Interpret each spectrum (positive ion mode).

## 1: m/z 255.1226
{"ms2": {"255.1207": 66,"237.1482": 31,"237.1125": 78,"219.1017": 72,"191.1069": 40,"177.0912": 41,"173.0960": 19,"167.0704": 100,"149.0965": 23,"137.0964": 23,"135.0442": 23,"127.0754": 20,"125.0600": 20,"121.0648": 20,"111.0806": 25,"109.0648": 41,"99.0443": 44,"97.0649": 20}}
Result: Unknown. It comes off at 135 s.

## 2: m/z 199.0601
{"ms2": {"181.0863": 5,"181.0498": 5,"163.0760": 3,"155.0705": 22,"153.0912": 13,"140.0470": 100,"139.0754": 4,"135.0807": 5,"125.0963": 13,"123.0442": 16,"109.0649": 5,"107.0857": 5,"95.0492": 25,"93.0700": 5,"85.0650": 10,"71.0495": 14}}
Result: Likely formula C9H10O5 ([M+H]+, ion C9H11O5+). Class: Benzene and substituted derivatives. Confidence 0.98. It comes off at 148 s.
Peaks: m/z 71.0495 C4H7O+; m/z 85.0650 C5H9O+; m/z 93.0700 C7H9+; m/z 95.0492 C6H7O+; m/z 109.0649 C7H9O+ loss of C2H2O4; m/z 123.0442 C7H7O2+ loss of C2H4O3; m/z 140.0470 C7H8O3+•; m/z 155.0705 C8H11O3+ loss of CO2; m/z 181.0498 C9H9O4+ loss of H2O
Candidates for C9H10O5 [M+H]+, with the chance of each: Syringic acid, COc1cc(C(=O)O)cc(OC)c1O 0.30; 3-Hydroxy-4,5-dimethoxybenzoic acid, COc1cc(C(=O)O)cc(O)c1OC 0.17; other 0.53

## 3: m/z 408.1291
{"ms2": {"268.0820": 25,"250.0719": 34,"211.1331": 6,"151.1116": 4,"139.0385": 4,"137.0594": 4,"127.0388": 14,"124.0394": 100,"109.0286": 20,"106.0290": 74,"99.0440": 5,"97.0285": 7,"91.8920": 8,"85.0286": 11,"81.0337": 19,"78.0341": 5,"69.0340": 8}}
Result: Likely formula C19H21NO9 ([M+H]+, ion C19H22NO9+). Class: Organooxygen compounds. Confidence 0.98. It comes off at 143 s.
Peaks: m/z 69.0340 C4H5O+; m/z 78.0341 C5H4N+; m/z 81.0337 C5H5O+; m/z 85.0286 C4H5O2+; m/z 97.0285 C5H5O2+; m/z 99.0440 C5H7O2+; m/z 106.0290 C6H4NO+; m/z 109.0286 C6H5O2+; m/z 124.0394 C6H6NO2+; m/z 127.0388 C6H7O3+; m/z 137.0594 C8H9O2+; m/z 250.0719 C12H12NO5+; m/z 268.0820 C12H14NO6+
Candidates for C19H21NO9 [M+H]+, with the chance of each: COc1cc(O)ccc1OC1OC(COC(=O)c2cccnc2)C(O)C(O)C1O (in silico) 0.10; COc1cc(OC2OC(COC(=O)c3cccnc3)C(O)C(O)C2O)ccc1O (in silico) 0.04; other 0.86

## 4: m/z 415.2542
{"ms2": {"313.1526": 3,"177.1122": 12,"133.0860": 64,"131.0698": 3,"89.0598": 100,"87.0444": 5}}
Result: Nonaethylene glycol, OCCOCCOCCOCCOCCOCCOCCOCCOCCO; C18H38O10, [M+H]+. No standard was run. Class: Organooxygen compounds. Confidence 0.92. It comes off at 147 s.
Peaks: m/z 87.0444 C4H7O2+; m/z 89.0598 C4H9O2+; m/z 133.0860 C6H13O3+; m/z 177.1122 C8H17O4+
Candidates for C18H38O10 [M+H]+, with the chance of each: Nonaethylene glycol, OCCOCCOCCOCCOCCOCCOCCOCCOCCO 0.92; other 0.08

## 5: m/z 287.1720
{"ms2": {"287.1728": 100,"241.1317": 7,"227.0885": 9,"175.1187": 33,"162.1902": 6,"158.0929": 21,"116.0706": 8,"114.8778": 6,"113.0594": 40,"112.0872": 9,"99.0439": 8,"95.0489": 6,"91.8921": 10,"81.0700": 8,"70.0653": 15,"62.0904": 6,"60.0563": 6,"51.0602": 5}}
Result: Likely formula C12H22N4O4 ([M+H]+, ion C12H23N4O4+). Class: Carboxylic acids and derivatives. Confidence 0.95. It comes off at 30 s.
Peaks: m/z 70.0653 C4H8N+; m/z 81.0700 C6H9+; m/z 95.0489 C6H7O+; m/z 99.0439 C5H7O2+; m/z 112.0872 C5H10N3+; m/z 113.0594 C6H9O2+; m/z 116.0706 C5H10NO2+; m/z 158.0929 C6H12N3O2+; m/z 175.1187 C6H15N4O2+; m/z 287.1728 C12H23N4O4+ precursor
Candidates for C12H22N4O4 [M+H]+, with the chance of each: CC(=O)CCCC(=O)NC(CCCNC(=N)N)C(=O)O (in silico) 0.12; CC(=CC(=O)NC(CCCNC(=N)N)C(=O)O)CCO (in silico) 0.05; other 0.83

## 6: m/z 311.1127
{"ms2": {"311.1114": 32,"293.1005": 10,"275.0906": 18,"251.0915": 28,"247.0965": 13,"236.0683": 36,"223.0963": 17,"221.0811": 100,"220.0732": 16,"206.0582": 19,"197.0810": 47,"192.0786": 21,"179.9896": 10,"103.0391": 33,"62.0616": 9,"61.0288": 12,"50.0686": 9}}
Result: The ion is C15H19O7+. Confidence 0.99. It comes off at 117 s.
Peaks: m/z 61.0288 C2H5O2+; m/z 103.0391 C4H7O3+; m/z 192.0786 C11H12O3+•; m/z 197.0810 C10H13O4+; m/z 206.0582 C11H10O4+•; m/z 220.0732 C12H12O4+•; m/z 221.0811 C12H13O4+ loss of C3H6O3; m/z 223.0963 C12H15O4+ loss of C3H4O3; m/z 236.0683 C12H12O5+•; m/z 247.0965 C14H15O4+ loss of CH2O2 + H2O; m/z 251.0915 C13H15O5+ loss of C2H4O2; m/z 311.1114 C15H19O7+ precursor

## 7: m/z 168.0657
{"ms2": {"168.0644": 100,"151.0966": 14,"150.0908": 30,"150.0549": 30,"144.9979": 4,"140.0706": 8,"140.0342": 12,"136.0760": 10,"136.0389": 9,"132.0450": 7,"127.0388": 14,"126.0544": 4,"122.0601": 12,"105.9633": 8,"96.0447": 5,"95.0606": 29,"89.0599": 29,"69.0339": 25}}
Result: The ion is C8H10NO3+. Confidence 1.00. It comes off at 21 s.
Peaks: m/z 69.0339 C4H5O+ loss of C4H5NO2; m/z 96.0447 C5H6NO+ loss of C3H4O2; m/z 122.0601 C7H8NO+ loss of CH2O2; m/z 126.0544 C6H8NO2+ loss of C2H2O; m/z 127.0388 C6H7O3+ loss of C2H3N; m/z 132.0450 C8H6NO+ loss of 2 H2O; m/z 136.0389 C7H6NO2+ loss of CH4O; m/z 140.0342 C6H6NO3+ loss of C2H4; m/z 140.0706 C7H10NO2+ loss of CO; m/z 150.0549 C8H8NO2+ loss of H2O; m/z 168.0644 C8H10NO3+ precursor

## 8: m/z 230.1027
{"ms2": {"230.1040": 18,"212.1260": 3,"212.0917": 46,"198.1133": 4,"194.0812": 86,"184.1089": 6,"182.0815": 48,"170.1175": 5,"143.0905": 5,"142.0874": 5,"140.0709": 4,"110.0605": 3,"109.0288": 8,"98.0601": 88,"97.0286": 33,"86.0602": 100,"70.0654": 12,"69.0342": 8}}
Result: The ion is C10H16NO5+. Confidence 1.00. It comes off at 22 s.
Peaks: m/z 69.0342 C4H5O+; m/z 70.0654 C4H8N+; m/z 86.0602 C4H8NO+; m/z 97.0286 C5H5O2+; m/z 98.0601 C5H8NO+; m/z 109.0288 C6H5O2+; m/z 140.0709 C7H10NO2+ loss of C3H6O3; m/z 142.0874 C7H12NO2+ loss of C3H4O3; m/z 182.0815 C9H12NO3+ loss of CH4O2; m/z 194.0812 C10H12NO3+ loss of 2 H2O; m/z 212.0917 C10H14NO4+ loss of H2O; m/z 230.1040 C10H16NO5+ precursor

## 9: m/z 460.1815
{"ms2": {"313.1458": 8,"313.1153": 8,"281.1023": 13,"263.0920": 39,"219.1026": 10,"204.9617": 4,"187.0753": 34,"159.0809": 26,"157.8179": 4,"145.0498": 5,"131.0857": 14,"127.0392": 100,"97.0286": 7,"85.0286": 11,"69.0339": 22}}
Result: Likely formula C20H26O11 ([M+NH4]+, ion C20H30NO11+). Confidence 0.97. It comes off at 129 s.
Peaks: m/z 69.0339 C4H5O+; m/z 85.0286 C4H5O2+; m/z 97.0286 C5H5O2+; m/z 127.0392 C6H7O3+; m/z 131.0857 C10H11+; m/z 145.0498 C6H9O4+; m/z 159.0809 C11H11O+; m/z 187.0753 C12H11O2+; m/z 219.1026 C13H15O3+; m/z 263.0920 C14H15O5+; m/z 281.1023 C14H17O6+

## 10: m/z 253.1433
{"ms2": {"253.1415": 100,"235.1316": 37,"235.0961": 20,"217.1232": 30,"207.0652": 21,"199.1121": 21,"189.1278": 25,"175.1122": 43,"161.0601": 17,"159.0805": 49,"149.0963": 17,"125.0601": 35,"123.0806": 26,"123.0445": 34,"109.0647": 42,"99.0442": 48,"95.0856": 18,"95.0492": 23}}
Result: Unassigned. It comes off at 139 s.

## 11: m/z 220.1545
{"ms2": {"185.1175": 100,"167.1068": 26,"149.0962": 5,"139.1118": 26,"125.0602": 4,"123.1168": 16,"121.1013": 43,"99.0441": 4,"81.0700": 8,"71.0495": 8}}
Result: Likely formula C10H18O4 ([M+NH4]+, ion C10H22NO4+). Confidence 0.98. It comes off at 145 s.
Peaks: m/z 71.0495 C4H7O+; m/z 81.0700 C6H9+; m/z 121.1013 C9H13+ loss of CH9NO4; m/z 123.1168 C9H15+ loss of CH7NO4; m/z 125.0602 C7H9O2+ loss of C3H13NO2; m/z 139.1118 C9H15O+ loss of CH7NO3; m/z 149.0962 C10H13O+ loss of H9NO3; m/z 167.1068 C10H15O2+ loss of 2 H2O + NH3; m/z 185.1175 C10H17O3+ loss of H2O + NH3

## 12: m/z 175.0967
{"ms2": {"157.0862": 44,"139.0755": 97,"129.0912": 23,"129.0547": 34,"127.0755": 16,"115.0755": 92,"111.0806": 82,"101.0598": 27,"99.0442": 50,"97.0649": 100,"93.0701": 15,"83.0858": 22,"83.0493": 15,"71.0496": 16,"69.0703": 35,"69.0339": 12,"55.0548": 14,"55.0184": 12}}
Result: The ion is C8H15O4+. Confidence 1.00. It comes off at 27 s.
Peaks: m/z 55.0184 C3H3O+; m/z 55.0548 C4H7+; m/z 69.0339 C4H5O+; m/z 69.0703 C5H9+; m/z 71.0496 C4H7O+; m/z 83.0493 C5H7O+ loss of C3H8O3; m/z 83.0858 C6H11+ loss of C2H4O4; m/z 93.0701 C7H9+ loss of CH6O4; m/z 97.0649 C6H9O+ loss of C2H6O3; m/z 99.0442 C5H7O2+ loss of C3H8O2; m/z 101.0598 C5H9O2+ loss of C3H6O2; m/z 111.0806 C7H11O+ loss of CH2O2 + H2O; m/z 115.0755 C6H11O2+ loss of C2H4O2; m/z 127.0755 C7H11O2+ loss of CH4O2; m/z 129.0547 C6H9O3+ loss of C2H6O; m/z 129.0912 C7H13O2+ loss of CH2O2; m/z 139.0755 C8H11O2+ loss of 2 H2O; m/z 157.0862 C8H13O3+ loss of H2O

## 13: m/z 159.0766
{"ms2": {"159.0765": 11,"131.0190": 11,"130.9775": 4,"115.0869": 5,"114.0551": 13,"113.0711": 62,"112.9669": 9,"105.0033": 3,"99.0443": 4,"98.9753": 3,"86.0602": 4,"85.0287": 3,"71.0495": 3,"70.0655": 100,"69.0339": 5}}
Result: The ion is C6H11N2O3+. Confidence 0.99. It comes off at 18 s.
Peaks: m/z 69.0339 C4H5O+ loss of C2H6N2O2; m/z 70.0655 C4H8N+ loss of C2H3NO3; m/z 86.0602 C4H8NO+ loss of C2H3NO2; m/z 113.0711 C5H9N2O+ loss of CH2O2; m/z 114.0551 C5H8NO2+ loss of CH3NO; m/z 115.0869 C5H11N2O+ loss of CO2; m/z 159.0765 C6H11N2O3+ precursor

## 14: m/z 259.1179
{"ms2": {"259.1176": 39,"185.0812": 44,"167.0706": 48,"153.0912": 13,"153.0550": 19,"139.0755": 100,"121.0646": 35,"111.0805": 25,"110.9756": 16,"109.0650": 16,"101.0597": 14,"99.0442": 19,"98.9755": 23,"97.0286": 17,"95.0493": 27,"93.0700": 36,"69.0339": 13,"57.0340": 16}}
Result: Likely formula C12H18O6 ([M+H]+, ion C12H19O6+). Confidence 0.81. It comes off at 120 s.
Peaks: m/z 57.0340 C3H5O+; m/z 69.0339 C4H5O+; m/z 93.0700 C7H9+; m/z 95.0493 C6H7O+; m/z 97.0286 C5H5O2+; m/z 99.0442 C5H7O2+; m/z 101.0597 C5H9O2+; m/z 109.0650 C7H9O+; m/z 111.0805 C7H11O+; m/z 121.0646 C8H9O+; m/z 139.0755 C8H11O2+; m/z 153.0550 C8H9O3+; m/z 153.0912 C9H13O2+; m/z 167.0706 C9H11O3+ loss of C3H8O3; m/z 185.0812 C9H13O4+ loss of C3H6O2; m/z 259.1176 C12H19O6+ precursor

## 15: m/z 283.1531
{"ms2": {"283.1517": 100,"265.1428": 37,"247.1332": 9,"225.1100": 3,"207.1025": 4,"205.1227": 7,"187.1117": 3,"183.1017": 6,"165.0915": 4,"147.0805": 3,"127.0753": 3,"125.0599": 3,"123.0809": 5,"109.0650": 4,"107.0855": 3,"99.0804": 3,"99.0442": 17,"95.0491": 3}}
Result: Unassigned. It comes off at 132 s.

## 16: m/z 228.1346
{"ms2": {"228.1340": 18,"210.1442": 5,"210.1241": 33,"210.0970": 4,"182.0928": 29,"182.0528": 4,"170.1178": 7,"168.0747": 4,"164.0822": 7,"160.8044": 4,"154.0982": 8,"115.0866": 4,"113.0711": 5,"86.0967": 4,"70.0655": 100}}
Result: Likely formula C10H17N3O3 ([M+H]+, ion C10H18N3O3+). Confidence 0.75. It comes off at 30 s.
Peaks: m/z 70.0655 C4H8N+; m/z 113.0711 C5H9N2O+; m/z 115.0866 C5H11N2O+; m/z 154.0982 C7H12N3O+ loss of C3H6O2; m/z 164.0822 C8H10N3O+ loss of C2H8O2; m/z 170.1178 C9H16NO2+ loss of CH2N2O; m/z 182.0928 C8H12N3O2+ loss of C2H6O; m/z 210.1241 C10H16N3O2+ loss of H2O; m/z 228.1340 C10H18N3O3+ precursor

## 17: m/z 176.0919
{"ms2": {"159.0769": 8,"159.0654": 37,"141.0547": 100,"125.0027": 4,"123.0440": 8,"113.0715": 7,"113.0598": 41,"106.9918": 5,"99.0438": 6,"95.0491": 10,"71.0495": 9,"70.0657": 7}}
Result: Likely formula C7H10O4 ([M+NH4]+, ion C7H14NO4+). Confidence 0.94. It comes off at 41 s.
Peaks: m/z 71.0495 C4H7O+; m/z 95.0491 C6H7O+ loss of CH7NO3; m/z 99.0438 C5H7O2+ loss of C2H7NO2; m/z 113.0598 C6H9O2+ loss of CH5NO2; m/z 123.0440 C7H7O2+ loss of 2 H2O + NH3; m/z 141.0547 C7H9O3+ loss of H2O + NH3; m/z 159.0654 C7H11O4+ loss of NH3

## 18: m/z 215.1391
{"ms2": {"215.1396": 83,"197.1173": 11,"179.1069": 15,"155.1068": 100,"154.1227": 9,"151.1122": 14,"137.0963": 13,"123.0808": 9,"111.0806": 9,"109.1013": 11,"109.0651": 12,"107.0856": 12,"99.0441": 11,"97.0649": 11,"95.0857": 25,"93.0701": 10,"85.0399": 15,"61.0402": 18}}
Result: Likely formula C10H18N2O3 ([M+H]+, ion C10H19N2O3+). Confidence 0.92. It comes off at 128 s.
Peaks: m/z 85.0399 C3H5N2O+; m/z 93.0701 C7H9+; m/z 95.0857 C7H11+; m/z 97.0649 C6H9O+; m/z 99.0441 C5H7O2+; m/z 107.0856 C8H11+; m/z 109.0651 C7H9O+; m/z 109.1013 C8H13+; m/z 111.0806 C7H11O+; m/z 137.0963 C9H13O+ loss of CH6N2O2; m/z 154.1227 C9H16NO+ loss of CH3NO2; m/z 155.1068 C9H15O2+ loss of CH4N2O; m/z 215.1396 C10H19N2O3+ precursor
Candidates for C10H18N2O3 [M+H]+, with the chance of each: Dethiobiotin, CC1NC(=O)NC1CCCCCC(=O)O 0.33; other 0.67

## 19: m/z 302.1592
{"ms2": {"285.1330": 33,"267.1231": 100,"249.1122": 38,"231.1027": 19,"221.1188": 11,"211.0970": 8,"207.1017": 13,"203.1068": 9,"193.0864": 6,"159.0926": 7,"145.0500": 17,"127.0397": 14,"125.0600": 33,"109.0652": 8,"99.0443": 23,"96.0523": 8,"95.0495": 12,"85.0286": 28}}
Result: Likely formula C14H20O6 ([M+NH4]+, ion C14H24NO6+). Confidence 0.94. It comes off at 145 s.
Peaks: m/z 85.0286 C4H5O2+; m/z 95.0495 C6H7O+; m/z 99.0443 C5H7O2+; m/z 109.0652 C7H9O+; m/z 125.0600 C7H9O2+; m/z 127.0397 C6H7O3+; m/z 145.0500 C6H9O4+; m/z 193.0864 C11H13O3+; m/z 203.1068 C13H15O2+ loss of CH9NO4; m/z 207.1017 C12H15O3+ loss of C2H9NO3; m/z 211.0970 C11H15O4+ loss of C3H9NO2; m/z 231.1027 C14H15O3+ loss of H9NO3; m/z 249.1122 C14H17O4+ loss of 2 H2O + NH3; m/z 267.1231 C14H19O5+ loss of H2O + NH3; m/z 285.1330 C14H21O6+ loss of NH3

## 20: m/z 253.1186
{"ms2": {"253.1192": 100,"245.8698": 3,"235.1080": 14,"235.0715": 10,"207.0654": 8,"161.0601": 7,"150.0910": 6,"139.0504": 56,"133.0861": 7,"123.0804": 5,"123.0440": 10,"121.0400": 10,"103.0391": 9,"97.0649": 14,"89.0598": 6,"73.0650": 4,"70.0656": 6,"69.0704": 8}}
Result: Likely formula C12H16N2O4 ([M+H]+, ion C12H17N2O4+). Confidence 0.89. It comes off at 30 s.
Peaks: m/z 69.0704 C5H9+; m/z 70.0656 C4H8N+; m/z 73.0650 C4H9O+; m/z 89.0598 C4H9O2+; m/z 97.0649 C6H9O+; m/z 103.0391 C4H7O3+; m/z 121.0400 C6H5N2O+; m/z 123.0440 C7H7O2+; m/z 133.0861 C6H13O3+; m/z 139.0504 C6H7N2O2+; m/z 150.0910 C9H12NO+; m/z 161.0601 C10H9O2+ loss of C2H8N2O2; m/z 207.0654 C11H11O4+ loss of CH6N2; m/z 235.1080 C12H15N2O3+ loss of H2O; m/z 253.1192 C12H17N2O4+ precursor

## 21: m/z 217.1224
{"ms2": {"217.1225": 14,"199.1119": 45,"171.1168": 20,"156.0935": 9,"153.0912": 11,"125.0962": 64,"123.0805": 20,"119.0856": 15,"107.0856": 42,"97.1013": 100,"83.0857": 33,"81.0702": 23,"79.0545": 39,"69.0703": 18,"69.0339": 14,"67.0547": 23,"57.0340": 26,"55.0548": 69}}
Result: The ion is C14H17O2+. Confidence 0.99. It comes off at 146 s.
Peaks: m/z 55.0548 C4H7+; m/z 57.0340 C3H5O+; m/z 67.0547 C5H7+; m/z 69.0339 C4H5O+; m/z 69.0703 C5H9+; m/z 79.0545 C6H7+; m/z 81.0702 C6H9+; m/z 83.0857 C6H11+; m/z 97.1013 C7H13+; m/z 107.0856 C8H11+; m/z 119.0856 C9H11+ loss of C5H6O2; m/z 125.0962 C8H13O+ loss of C6H4O; m/z 153.0912 C9H13O2+ loss of C5H4; m/z 171.1168 C13H15+ loss of CH2O2; m/z 199.1119 C14H15O+ loss of H2O; m/z 217.1225 C14H17O2+ precursor

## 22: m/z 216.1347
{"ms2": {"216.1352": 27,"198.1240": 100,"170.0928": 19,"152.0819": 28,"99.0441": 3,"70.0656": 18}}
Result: Best ion formula, uncertain: C9H18N3O3+. Another ion of the same compound would help confirm this. Confidence 0.55. It comes off at 24 s.
Peaks: m/z 70.0656 C4H8N+; m/z 152.0819 C7H10N3O+ loss of C2H8O2; m/z 170.0928 C7H12N3O2+ loss of C2H6O; m/z 198.1240 C9H16N3O2+ loss of H2O; m/z 216.1352 C9H18N3O3+ precursor

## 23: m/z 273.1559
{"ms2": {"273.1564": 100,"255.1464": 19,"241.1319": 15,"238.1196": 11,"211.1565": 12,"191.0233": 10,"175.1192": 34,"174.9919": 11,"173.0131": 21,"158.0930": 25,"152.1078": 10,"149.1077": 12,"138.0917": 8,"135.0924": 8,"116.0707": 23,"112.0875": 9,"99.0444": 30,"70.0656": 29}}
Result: Likely formula C11H20N4O4 ([M+H]+, ion C11H21N4O4+). Class: Carboxylic acids and derivatives. Confidence 0.94. It comes off at 22 s.
Peaks: m/z 70.0656 C4H8N+; m/z 99.0444 C5H7O2+; m/z 112.0875 C5H10N3+; m/z 116.0707 C5H10NO2+; m/z 135.0924 C8H11N2+; m/z 138.0917 C8H12NO+; m/z 149.1077 C9H13N2+; m/z 152.1078 C9H14NO+; m/z 158.0930 C6H12N3O2+; m/z 175.1192 C6H15N4O2+ loss of C5H6O2; m/z 211.1565 C10H19N4O+ loss of CH2O3; m/z 238.1196 C11H16N3O3+ loss of H2O + NH3; m/z 255.1464 C11H19N4O3+ loss of H2O; m/z 273.1564 C11H21N4O4+ precursor
Candidates for C11H20N4O4 [M+H]+, with the chance of each: CC(=O)CCC(=O)NC(CCCNC(=N)N)C(=O)O (in silico) 0.12; other 0.88

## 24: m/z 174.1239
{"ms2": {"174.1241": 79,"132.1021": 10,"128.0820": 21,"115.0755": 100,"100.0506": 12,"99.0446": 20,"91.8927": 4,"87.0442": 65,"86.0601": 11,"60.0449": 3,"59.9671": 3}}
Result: Likely formula C7H15N3O2 ([M+H]+, ion C7H16N3O2+). Class: Carboxylic acids and derivatives. Confidence 0.97. It comes off at 39 s.
Peaks: m/z 86.0601 C4H8NO+ loss of C3H8N2O; m/z 87.0442 C4H7O2+ loss of C3H9N3; m/z 99.0446 C5H7O2+ loss of C2H9N3; m/z 100.0506 C3H6N3O+ loss of C4H10O; m/z 115.0755 C6H11O2+ loss of CH5N3; m/z 128.0820 C5H10N3O+ loss of C2H6O; m/z 132.1021 C6H14NO2+ loss of CH2N2; m/z 174.1241 C7H16N3O2+ precursor
Candidates for C7H15N3O2 [M+H]+, with the chance of each: ethyl 4-(diaminomethylideneamino)butanoate, CCOC(=O)CCCNC(=N)N (in silico) 0.17; other 0.83

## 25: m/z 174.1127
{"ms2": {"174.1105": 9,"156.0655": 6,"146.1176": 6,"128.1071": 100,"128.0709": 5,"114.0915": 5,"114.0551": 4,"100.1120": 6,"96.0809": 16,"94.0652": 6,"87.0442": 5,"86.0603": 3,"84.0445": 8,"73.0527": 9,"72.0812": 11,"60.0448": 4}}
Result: Likely formula C8H15NO3 ([M+H]+, ion C8H16NO3+). Class: Carboxylic acids and derivatives. Confidence 0.72. It comes off at 21 s.
Peaks: m/z 60.0448 C2H6NO+; m/z 72.0812 C4H10N+; m/z 84.0445 C4H6NO+ loss of C4H10O2; m/z 87.0442 C4H7O2+ loss of C4H9NO; m/z 94.0652 C6H8N+ loss of C2H8O3; m/z 96.0809 C6H10N+ loss of C2H6O3; m/z 100.1120 C6H14N+ loss of C2H2O3; m/z 114.0915 C6H12NO+ loss of C2H4O2; m/z 128.0709 C6H10NO2+ loss of C2H6O; m/z 128.1071 C7H14NO+ loss of CH2O2; m/z 146.1176 C7H16NO2+ loss of CO
Candidates for C8H15NO3 [M+H]+, with the chance of each: 3-methyl-2-(2-oxopropylamino)butanoic acid, CC(=O)CNC(C(=O)O)C(C)C 0.14; N-acetyl-l-leucine, CC(=O)NC(CC(C)C)C(=O)O 0.05; other 0.81

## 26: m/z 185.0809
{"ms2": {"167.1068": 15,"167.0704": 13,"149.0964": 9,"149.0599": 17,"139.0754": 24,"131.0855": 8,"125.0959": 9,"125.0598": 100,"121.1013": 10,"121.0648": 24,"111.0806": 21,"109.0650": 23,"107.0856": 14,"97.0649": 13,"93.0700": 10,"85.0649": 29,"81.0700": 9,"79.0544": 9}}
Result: Likely formula C9H12O4 ([M+H]+, ion C9H13O4+). Confidence 0.87. It comes off at 57 s.
Peaks: m/z 79.0544 C6H7+; m/z 81.0700 C6H9+; m/z 85.0649 C5H9O+; m/z 93.0700 C7H9+ loss of C2H4O4; m/z 97.0649 C6H9O+ loss of C3H4O3; m/z 107.0856 C8H11+ loss of CH2O4; m/z 109.0650 C7H9O+ loss of C2H4O3; m/z 111.0806 C7H11O+ loss of C2H2O3; m/z 121.0648 C8H9O+ loss of CH2O2 + H2O; m/z 125.0598 C7H9O2+ loss of C2H4O2; m/z 139.0754 C8H11O2+ loss of CH2O2; m/z 149.0599 C9H9O2+ loss of 2 H2O; m/z 167.0704 C9H11O3+ loss of H2O

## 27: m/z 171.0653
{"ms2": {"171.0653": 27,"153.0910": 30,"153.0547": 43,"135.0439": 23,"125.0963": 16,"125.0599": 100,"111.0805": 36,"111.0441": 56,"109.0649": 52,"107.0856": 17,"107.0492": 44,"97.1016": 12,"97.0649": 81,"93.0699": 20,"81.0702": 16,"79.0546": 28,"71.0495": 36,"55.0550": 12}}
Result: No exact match. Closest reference: Hydroxyphenyllactic acid, O=C(O)C(O)Cc1ccc(O)cc1 ([M+H]+ 183.0652), shifted by -12.0000 (-C). Ion C8H11O4+, neutral C8H10O4. The scaffold is a hypothesis. It comes off at 51 s.
Peaks: m/z 55.0550 C4H7+; m/z 71.0495 C4H7O+; m/z 79.0546 C6H7+ loss of C2H4O4; m/z 81.0702 C6H9+ loss of C2H2O4; m/z 93.0699 C7H9+ loss of CH2O4; m/z 97.0649 C6H9O+ loss of C2H2O3; m/z 107.0492 C7H7O+ loss of CH2O2 + H2O; m/z 109.0649 C7H9O+ loss of CH2O3; m/z 111.0441 C6H7O2+ loss of C2H4O2; m/z 125.0599 C7H9O2+ loss of CH2O2; m/z 135.0439 C8H7O2+ loss of 2 H2O; m/z 153.0547 C8H9O3+ loss of H2O; m/z 171.0653 C8H11O4+ precursor

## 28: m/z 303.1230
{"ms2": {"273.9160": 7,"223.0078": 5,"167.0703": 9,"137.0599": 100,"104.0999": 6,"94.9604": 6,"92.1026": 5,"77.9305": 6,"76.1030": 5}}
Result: The ion is C17H19O5+. Confidence 0.92. It comes off at 79 s.
Peaks: m/z 137.0599 C8H9O2+; m/z 167.0703 C9H11O3+

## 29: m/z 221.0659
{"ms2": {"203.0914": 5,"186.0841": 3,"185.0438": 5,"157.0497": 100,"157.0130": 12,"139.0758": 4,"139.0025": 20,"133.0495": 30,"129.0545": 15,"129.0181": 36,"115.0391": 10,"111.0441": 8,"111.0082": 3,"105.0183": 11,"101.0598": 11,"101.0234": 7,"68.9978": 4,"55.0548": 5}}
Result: Likely formula C8H12O7 ([M+H]+, ion C8H13O7+). Class: Carboxylic acids and derivatives. Confidence 0.99. It comes off at 44 s.
Peaks: m/z 55.0548 C4H7+; m/z 68.9978 C3HO2+; m/z 101.0234 C4H5O3+; m/z 101.0598 C5H9O2+; m/z 105.0183 C3H5O4+; m/z 111.0441 C6H7O2+; m/z 115.0391 C5H7O3+; m/z 129.0181 C5H5O4+ loss of C3H8O3; m/z 129.0545 C6H9O3+ loss of C2H4O4; m/z 133.0495 C5H9O4+ loss of C3H4O3; m/z 157.0130 C6H5O5+ loss of C2H8O2; m/z 157.0497 C7H9O4+ loss of CH2O2 + H2O; m/z 185.0438 C8H9O5+ loss of 2 H2O
Candidates for C8H12O7 [M+H]+, with the chance of each: 2-(2-ethoxy-2-oxoethyl)-2-hydroxybutanedioic acid, CCOC(=O)CC(O)(CC(=O)O)C(=O)O 0.07; 2-ethoxypropane-1,2,3-tricarboxylic acid, CCOC(CC(=O)O)(CC(=O)O)C(=O)O 0.03; 3-ethoxycarbonyl-3-hydroxypentanedioic acid, CCOC(=O)C(O)(CC(=O)O)CC(=O)O 0.03; other 0.87

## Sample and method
Species: Homo sapiens
Mass spectrometer: Q Exactive
Material: skin swab
Dataset: Pharm vs Control Skin study
Tags: Skin, Metabolomics, Drugs
Accession: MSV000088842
